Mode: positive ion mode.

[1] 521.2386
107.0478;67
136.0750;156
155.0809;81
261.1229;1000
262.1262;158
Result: Ion formula C28H33N4O6+; adduct and structure open. Likely class: Carboxylic acids and derivatives. tR 1.3 min.
Fragment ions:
- 107.0478 C7H7O+
- 136.0750 C8H10NO+
- 155.0809 C7H11N2O2+
- 261.1229 C14H17N2O3+

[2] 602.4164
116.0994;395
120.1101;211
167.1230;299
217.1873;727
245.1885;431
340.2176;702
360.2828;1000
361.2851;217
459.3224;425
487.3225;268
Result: No confident match or formula. tR 2.8 min.

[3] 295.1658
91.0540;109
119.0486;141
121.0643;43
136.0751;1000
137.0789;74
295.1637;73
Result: [M+H]+ of C15H22N2O4: H-Tyr-Leu-OH, CC(C)CC(NC(=O)C(N)Cc1ccc(O)cc1)C(=O)O, or an isomer much like it. Likely class: Carboxylic acids and derivatives. tR 1.4 min.
Chance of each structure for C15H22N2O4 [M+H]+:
- H-Tyr-Leu-OH, CC(C)CC(NC(=O)C(N)Cc1ccc(O)cc1)C(=O)O, p=0.40
- H-Tyr-Ile-OH, CCC(C)C(NC(=O)C(N)Cc1ccc(O)cc1)C(=O)O, p=0.09
- none of these, p=0.51
Fragment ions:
- 91.0540 C7H7+
- 119.0486 C8H7O+ (C7H16N2O3 lost)
- 121.0643 C8H9O+ (C7H14N2O3 lost)
- 136.0751 C8H10NO+ (C7H13NO3 lost)
- 295.1637 C15H23N2O4+ (precursor)

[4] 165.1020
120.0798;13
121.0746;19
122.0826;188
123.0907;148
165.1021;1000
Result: Ion C9H13N2O+, likely [M+H]+ of C9H12N2O; structure open. Likely class: Diazines. tR 1.9 min.
Fragment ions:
- 120.0798 C8H10N+ (CH3NO lost)
- 121.0746 C7H9N2+ (C2H4O lost)
- 122.0826 C7H10N2+•
- 123.0907 C7H11N2+ (C2H2O lost)
- 165.1021 C9H13N2O+ (precursor)

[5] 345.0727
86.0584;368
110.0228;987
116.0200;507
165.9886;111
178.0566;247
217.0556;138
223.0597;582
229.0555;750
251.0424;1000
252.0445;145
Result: No confident match or formula. tR 2.6 min.

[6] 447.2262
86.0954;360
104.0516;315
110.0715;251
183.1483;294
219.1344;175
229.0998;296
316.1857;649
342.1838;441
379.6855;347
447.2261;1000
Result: Ion C19H35N4O6S+, likely [M+H]+ of C19H34N4O6S; structure open. tR 2.0 min.
Chance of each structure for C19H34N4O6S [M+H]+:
- CSCCC(N)C(=O)N1CCCC1C(=O)NC(CC(C)C)C(=O)NC(CO)C(=O)O (in silico), p=0.08
- CCC(C)C(NC(=O)C1CCCN1C(=O)C(N)CCSC)C(=O)NC(CO)C(=O)O (in silico), p=0.07
- none of these, p=0.85
Fragment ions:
- 86.0954 C5H12N+
- 104.0516 C4H10NS+
- 110.0715 C5H8N3+
- 183.1483 C10H19N2O+
- 219.1344 C9H19N2O4+
- 316.1857 C14H26N3O5+ (C5H9NOS lost)
- 342.1838 C16H28N3O3S+ (C3H7NO3 lost)
- 447.2261 C19H35N4O6S+ (precursor)

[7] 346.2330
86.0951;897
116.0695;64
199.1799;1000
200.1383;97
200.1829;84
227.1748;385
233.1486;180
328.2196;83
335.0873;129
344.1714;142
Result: Ion C16H32N3O5+, likely [M+H]+ of C16H31N3O5; structure open. Likely class: Polypeptides. tR 1.3 min.
Fragment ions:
- 86.0951 C5H12N+
- 116.0695 C5H10NO2+
- 199.1799 C11H23N2O+ (C5H9NO4 lost)
- 200.1383 C9H18N3O2+ (C7H14O3 lost)
- 227.1748 C12H23N2O2+ (C4H9NO3 lost)
- 233.1486 C10H21N2O4+ (C6H11NO lost)
- 328.2196 C16H30N3O4+ (H2O lost)

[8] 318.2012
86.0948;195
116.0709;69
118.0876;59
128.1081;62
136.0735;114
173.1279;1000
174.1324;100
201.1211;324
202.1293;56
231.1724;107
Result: Ion C14H28N3O5+, likely [M+H]+ of C14H27N3O5; structure open. Likely class: Carboxylic acids and derivatives. tR 1.8 min.
Chance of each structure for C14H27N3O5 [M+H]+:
- Ser-Leu-Val, CC(C)CC(NC(=O)C(N)CO)C(=O)NC(C(=O)O)C(C)C, p=0.19
- Ser-Ile-Val, CCC(C)C(NC(=O)C(N)CO)C(=O)NC(C(=O)O)C(C)C, p=0.11
- none of these, p=0.70
Fragment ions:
- 86.0948 C5H12N+
- 116.0709 C5H10NO2+
- 173.1279 C8H17N2O2+ (C6H11NO3 lost)
- 201.1211 C9H17N2O3+ (C5H11NO2 lost)

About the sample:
Organism: Escherichia coli
Acquired on: maXis 4G
Preparation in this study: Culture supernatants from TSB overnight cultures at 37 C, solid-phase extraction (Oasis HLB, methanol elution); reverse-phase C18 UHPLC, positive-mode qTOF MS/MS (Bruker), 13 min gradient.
Extract: solid-phase extraction, methanol eluate
Medium: tryptic soy broth
Material: culture supernatant
Dataset: AMG Bloom Attack
Tags: bacteria, cultures, bloom
